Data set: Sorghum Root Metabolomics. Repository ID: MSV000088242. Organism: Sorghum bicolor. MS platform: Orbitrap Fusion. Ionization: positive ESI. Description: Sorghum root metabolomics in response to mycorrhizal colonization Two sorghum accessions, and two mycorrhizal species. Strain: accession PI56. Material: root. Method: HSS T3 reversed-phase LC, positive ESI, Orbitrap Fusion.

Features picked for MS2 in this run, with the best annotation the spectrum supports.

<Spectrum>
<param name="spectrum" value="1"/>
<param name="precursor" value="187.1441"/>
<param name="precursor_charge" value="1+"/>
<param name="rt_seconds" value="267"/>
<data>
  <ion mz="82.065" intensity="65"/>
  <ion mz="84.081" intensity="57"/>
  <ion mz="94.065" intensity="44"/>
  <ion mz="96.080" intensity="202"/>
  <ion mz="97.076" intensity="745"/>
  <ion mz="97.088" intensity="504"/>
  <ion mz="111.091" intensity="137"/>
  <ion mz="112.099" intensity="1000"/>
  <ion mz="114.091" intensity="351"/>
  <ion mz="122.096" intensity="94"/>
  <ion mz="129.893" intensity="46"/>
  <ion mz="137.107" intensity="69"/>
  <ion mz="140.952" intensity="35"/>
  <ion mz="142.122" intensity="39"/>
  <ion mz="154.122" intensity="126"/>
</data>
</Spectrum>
C9H19N2O2+; most likely C9H18N2O2 as [M+H]+. No structure assigned. Estimated probability 0.91.
Fragment ions: 82.065 C5H8N+ (loss of C4H11NO2); 84.081 C5H10N+ (loss of C4H9NO2); 94.065 C6H8N+ (loss of C3H11NO2); 96.080 C6H10N+ (loss of C3H9NO2); 97.076 C5H9N2+ (loss of C4H10O2); 111.091 C6H11N2+ (loss of C3H8O2); 114.091 C6H12NO+ (loss of C3H7NO); 122.096 C8H12N+ (loss of CH7NO2); 137.107 C8H13N2+ (loss of CH6O2)

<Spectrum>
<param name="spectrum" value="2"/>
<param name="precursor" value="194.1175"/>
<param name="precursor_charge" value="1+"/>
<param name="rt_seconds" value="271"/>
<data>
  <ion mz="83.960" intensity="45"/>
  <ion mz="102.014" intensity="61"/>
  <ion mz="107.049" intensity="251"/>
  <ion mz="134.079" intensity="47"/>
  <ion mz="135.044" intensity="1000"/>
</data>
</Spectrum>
Ion formula C11H16NO2+; adduct and structure open. Estimated probability 0.99.
Fragment ions: 107.049 C7H7O+ (loss of C4H9NO); 135.044 C8H7O2+ (loss of C3H9N)

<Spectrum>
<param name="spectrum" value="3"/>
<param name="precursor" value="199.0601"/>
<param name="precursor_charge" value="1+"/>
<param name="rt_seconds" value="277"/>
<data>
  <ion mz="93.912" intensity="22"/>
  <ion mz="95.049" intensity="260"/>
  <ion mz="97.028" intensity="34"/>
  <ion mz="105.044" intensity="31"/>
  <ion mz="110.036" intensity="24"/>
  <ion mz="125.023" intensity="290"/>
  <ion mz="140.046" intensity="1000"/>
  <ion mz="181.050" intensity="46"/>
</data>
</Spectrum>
Formula C9H10O5, ion [M+H]+. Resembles Syringic acid (COc1cc(C(=O)O)cc(OC)c1O) but not peak for peak; possibly an isomer.
Fragment ions: 95.049 C6H7O+ (loss of C3H4O4); 97.028 C5H5O2+ (loss of C4H6O3); 125.023 C6H5O3+ (loss of C3H6O2); 140.046 C7H8O3+•

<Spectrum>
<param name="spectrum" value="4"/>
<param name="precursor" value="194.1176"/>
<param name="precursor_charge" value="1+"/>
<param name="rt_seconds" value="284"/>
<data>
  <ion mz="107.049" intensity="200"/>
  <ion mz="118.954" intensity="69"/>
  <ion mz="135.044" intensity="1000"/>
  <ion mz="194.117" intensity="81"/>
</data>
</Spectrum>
Ion formula C11H16NO2+; adduct and structure open. Estimated probability 0.99.
Fragment ions: 107.049 C7H7O+ (loss of C4H9NO); 135.044 C8H7O2+ (loss of C3H9N); 194.117 precursor

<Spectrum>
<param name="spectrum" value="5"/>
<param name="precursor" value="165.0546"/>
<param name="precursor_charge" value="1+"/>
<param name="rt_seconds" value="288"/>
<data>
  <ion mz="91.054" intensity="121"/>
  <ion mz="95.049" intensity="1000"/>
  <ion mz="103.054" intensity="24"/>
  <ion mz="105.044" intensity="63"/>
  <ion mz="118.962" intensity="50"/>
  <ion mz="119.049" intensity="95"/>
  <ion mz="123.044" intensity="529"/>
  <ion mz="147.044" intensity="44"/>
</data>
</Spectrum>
Ion formula C9H9O3+; adduct and structure open. Estimated probability 1.00.
Fragment ions: 91.054 C7H7+ (loss of C2H2O3); 95.049 C6H7O+ (loss of C3H2O2); 119.049 C8H7O+ (loss of CH2O2); 123.044 C7H7O2+ (loss of C2H2O); 147.044 C9H7O2+ (loss of H2O)

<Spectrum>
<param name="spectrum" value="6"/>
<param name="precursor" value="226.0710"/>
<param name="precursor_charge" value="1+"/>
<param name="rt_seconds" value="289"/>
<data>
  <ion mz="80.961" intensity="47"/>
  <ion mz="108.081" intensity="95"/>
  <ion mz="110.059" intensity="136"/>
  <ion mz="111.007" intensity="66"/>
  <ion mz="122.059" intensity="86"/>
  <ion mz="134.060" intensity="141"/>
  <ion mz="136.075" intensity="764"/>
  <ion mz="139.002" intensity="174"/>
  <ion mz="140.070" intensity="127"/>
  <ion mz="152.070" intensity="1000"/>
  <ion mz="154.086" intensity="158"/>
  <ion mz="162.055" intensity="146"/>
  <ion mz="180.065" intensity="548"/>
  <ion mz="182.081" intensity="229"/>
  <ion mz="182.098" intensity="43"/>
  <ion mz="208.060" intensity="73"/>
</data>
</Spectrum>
C10H12NO5+; most likely C10H11NO5 as [M+H]+. No structure assigned. Estimated probability 0.90.
Fragment ions: 108.081 C7H10N+ (loss of C3H2O5); 110.059 C6H8NO+ (loss of C4H4O4); 111.007 C5H3O3+ (loss of C5H9NO2); 122.059 C7H8NO+ (loss of C3H4O4); 134.060 C8H8NO+ (loss of C2H4O4); 136.075 C8H10NO+ (loss of C2H2O4); 140.070 C7H10NO2+ (loss of C3H2O3); 152.070 C8H10NO2+ (loss of C2H2O3); 154.086 C8H12NO2+ (loss of C2O3); 162.055 C9H8NO2+ (loss of CH2O2 + H2O); 180.065 C9H10NO3+ (loss of CH2O2); 182.081 C9H12NO3+ (loss of CO2); 208.060 C10H10NO4+ (loss of H2O)

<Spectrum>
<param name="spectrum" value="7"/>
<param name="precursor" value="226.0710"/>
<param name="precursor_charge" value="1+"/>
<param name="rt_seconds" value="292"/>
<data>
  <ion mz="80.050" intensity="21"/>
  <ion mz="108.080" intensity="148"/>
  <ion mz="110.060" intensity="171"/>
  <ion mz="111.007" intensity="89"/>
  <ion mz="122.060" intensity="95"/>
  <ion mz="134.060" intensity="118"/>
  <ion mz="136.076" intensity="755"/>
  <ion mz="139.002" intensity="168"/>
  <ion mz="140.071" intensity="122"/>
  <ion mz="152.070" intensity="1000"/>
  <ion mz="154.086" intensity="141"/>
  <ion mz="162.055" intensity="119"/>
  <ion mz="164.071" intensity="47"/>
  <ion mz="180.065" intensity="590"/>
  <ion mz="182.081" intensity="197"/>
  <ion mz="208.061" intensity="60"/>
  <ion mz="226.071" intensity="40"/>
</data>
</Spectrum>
C10H12NO5+; most likely C10H11NO5 as [M+H]+. No structure assigned. Estimated probability 0.90.
Fragment ions: 108.080 C7H10N+ (loss of C3H2O5); 110.060 C6H8NO+ (loss of C4H4O4); 111.007 C5H3O3+ (loss of C5H9NO2); 122.060 C7H8NO+ (loss of C3H4O4); 134.060 C8H8NO+ (loss of C2H4O4); 136.076 C8H10NO+ (loss of C2H2O4); 140.071 C7H10NO2+ (loss of C3H2O3); 152.070 C8H10NO2+ (loss of C2H2O3); 154.086 C8H12NO2+ (loss of C2O3); 162.055 C9H8NO2+ (loss of CH2O2 + H2O); 164.071 C9H10NO2+ (loss of CH2O3); 180.065 C9H10NO3+ (loss of CH2O2); 182.081 C9H12NO3+ (loss of CO2); 208.061 C10H10NO4+ (loss of H2O); 226.071 precursor

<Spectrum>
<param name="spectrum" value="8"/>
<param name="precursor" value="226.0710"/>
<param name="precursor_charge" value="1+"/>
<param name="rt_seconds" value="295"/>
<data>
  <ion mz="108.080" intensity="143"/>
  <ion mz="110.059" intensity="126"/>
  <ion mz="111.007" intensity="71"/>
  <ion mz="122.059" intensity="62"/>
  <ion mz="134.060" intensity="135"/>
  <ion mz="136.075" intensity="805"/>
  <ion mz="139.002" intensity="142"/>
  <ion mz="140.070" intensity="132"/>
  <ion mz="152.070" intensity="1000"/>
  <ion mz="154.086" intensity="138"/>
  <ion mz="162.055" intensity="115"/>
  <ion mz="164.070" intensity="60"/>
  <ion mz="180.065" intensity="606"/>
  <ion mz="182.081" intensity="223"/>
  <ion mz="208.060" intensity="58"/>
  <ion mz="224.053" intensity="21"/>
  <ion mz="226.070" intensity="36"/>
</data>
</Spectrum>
C10H12NO5+; most likely C10H11NO5 as [M+H]+. No structure assigned. Estimated probability 0.90.
Fragment ions: 108.080 C7H10N+ (loss of C3H2O5); 110.059 C6H8NO+ (loss of C4H4O4); 111.007 C5H3O3+ (loss of C5H9NO2); 122.059 C7H8NO+ (loss of C3H4O4); 134.060 C8H8NO+ (loss of C2H4O4); 136.075 C8H10NO+ (loss of C2H2O4); 140.070 C7H10NO2+ (loss of C3H2O3); 152.070 C8H10NO2+ (loss of C2H2O3); 154.086 C8H12NO2+ (loss of C2O3); 162.055 C9H8NO2+ (loss of CH2O2 + H2O); 164.070 C9H10NO2+ (loss of CH2O3); 180.065 C9H10NO3+ (loss of CH2O2); 182.081 C9H12NO3+ (loss of CO2); 208.060 C10H10NO4+ (loss of H2O); 226.070 precursor

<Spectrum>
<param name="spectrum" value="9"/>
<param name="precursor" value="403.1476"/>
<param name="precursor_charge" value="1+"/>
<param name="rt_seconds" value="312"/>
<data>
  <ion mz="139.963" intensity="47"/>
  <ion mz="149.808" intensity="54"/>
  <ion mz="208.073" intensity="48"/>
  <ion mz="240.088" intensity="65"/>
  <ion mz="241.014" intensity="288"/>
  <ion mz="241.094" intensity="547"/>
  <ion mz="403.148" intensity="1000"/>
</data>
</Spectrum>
Not annotated.

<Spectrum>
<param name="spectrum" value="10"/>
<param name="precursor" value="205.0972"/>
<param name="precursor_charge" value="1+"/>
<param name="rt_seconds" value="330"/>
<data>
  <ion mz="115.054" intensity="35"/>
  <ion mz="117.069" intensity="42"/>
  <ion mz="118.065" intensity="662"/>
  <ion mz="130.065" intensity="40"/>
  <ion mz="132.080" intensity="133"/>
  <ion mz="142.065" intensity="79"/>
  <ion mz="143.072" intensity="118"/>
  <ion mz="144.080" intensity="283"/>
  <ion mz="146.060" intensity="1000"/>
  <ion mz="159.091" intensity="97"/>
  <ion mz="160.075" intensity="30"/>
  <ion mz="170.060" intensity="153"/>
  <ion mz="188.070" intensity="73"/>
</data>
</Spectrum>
Level 2: Tryptophan | C11H12N2O2 | [M+H]+ | NC(Cc1c[nH]c2ccccc12)C(=O)O.
Fragment ions: 115.054 C9H7+ (loss of C2H6N2O2); 117.069 C9H9+ (loss of C2H4N2O2); 118.065 C8H8N+ (*c1c[nH]c2ccccc12); 130.065 C9H8N+ indolylmethyl (quinolinium); 132.080 C9H10N+ (*Cc1c[nH]c2ccccc12); 142.065 C10H8N+ (loss of CH5NO2); 143.072 C10H9N+•; 144.080 C10H10N+ (loss of CH3NO2); 146.060 C9H8NO+ (loss of C2H5NO); 159.091 C10H11N2+ tryptophan immonium; 160.075 C10H10NO+ (loss of CH3NO); 170.060 C11H8NO+ (loss of H2O + NH3); 188.070 C11H10NO2+ (loss of NH3)

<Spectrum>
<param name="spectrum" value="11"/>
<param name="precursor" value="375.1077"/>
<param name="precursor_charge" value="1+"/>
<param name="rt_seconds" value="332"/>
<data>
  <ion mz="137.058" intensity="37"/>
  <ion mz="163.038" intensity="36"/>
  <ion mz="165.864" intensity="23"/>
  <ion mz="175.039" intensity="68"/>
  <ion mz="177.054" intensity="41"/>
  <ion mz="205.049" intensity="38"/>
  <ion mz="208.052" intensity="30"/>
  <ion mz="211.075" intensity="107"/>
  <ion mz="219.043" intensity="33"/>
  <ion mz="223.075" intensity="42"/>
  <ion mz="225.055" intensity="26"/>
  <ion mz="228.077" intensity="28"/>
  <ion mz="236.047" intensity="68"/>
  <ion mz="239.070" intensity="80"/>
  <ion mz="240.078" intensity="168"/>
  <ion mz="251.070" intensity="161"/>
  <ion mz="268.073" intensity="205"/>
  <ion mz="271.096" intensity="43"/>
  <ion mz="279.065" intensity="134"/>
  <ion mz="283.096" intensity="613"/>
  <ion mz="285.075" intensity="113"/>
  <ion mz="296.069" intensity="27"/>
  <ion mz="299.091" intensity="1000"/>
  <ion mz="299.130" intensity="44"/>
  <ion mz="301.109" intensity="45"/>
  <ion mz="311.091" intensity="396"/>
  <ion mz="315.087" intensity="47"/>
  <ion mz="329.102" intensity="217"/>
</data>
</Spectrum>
C19H19O8+; most likely C19H18O8 as [M+H]+. No structure assigned. Estimated probability 0.86.
Fragment ions: 175.039 C10H7O3+; 177.054 C10H9O3+ (loss of C9H10O5); 211.075 C14H11O2+ (loss of C5H8O6); 223.075 C15H11O2+ (loss of C4H8O6); 239.070 C15H11O3+ (loss of C4H8O5); 240.078 C15H12O3+•; 251.070 C16H11O3+ (loss of C3H8O5); 268.073 C16H12O4+•; 271.096 C16H15O4+ (loss of C3H4O4); 279.065 C17H11O4+ (loss of C2H8O4); 283.096 C17H15O4+ (loss of C2H4O4); 285.075 C16H13O5+ (loss of C3H6O3); 299.091 C17H15O5+ (loss of C2H4O3); 311.091 C18H15O5+ (loss of CH2O2 + H2O); 329.102 C18H17O6+ (loss of CH2O2)
Possible structures for C19H18O8 [M+H]+ (probability): 16% COc1cc(C2Oc3c(OC)cc(C(=O)C(=O)O)cc3C2CO)ccc1O (in silico); 84% none of these

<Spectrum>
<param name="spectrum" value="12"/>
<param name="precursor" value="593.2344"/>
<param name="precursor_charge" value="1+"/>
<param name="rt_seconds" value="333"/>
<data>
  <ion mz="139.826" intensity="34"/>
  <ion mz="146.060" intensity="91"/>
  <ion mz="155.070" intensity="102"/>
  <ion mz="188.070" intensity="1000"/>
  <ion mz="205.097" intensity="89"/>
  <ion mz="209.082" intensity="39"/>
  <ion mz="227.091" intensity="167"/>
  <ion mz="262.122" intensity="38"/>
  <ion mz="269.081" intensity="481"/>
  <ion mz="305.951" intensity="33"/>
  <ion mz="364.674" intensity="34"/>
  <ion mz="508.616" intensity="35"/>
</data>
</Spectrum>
Unassigned.
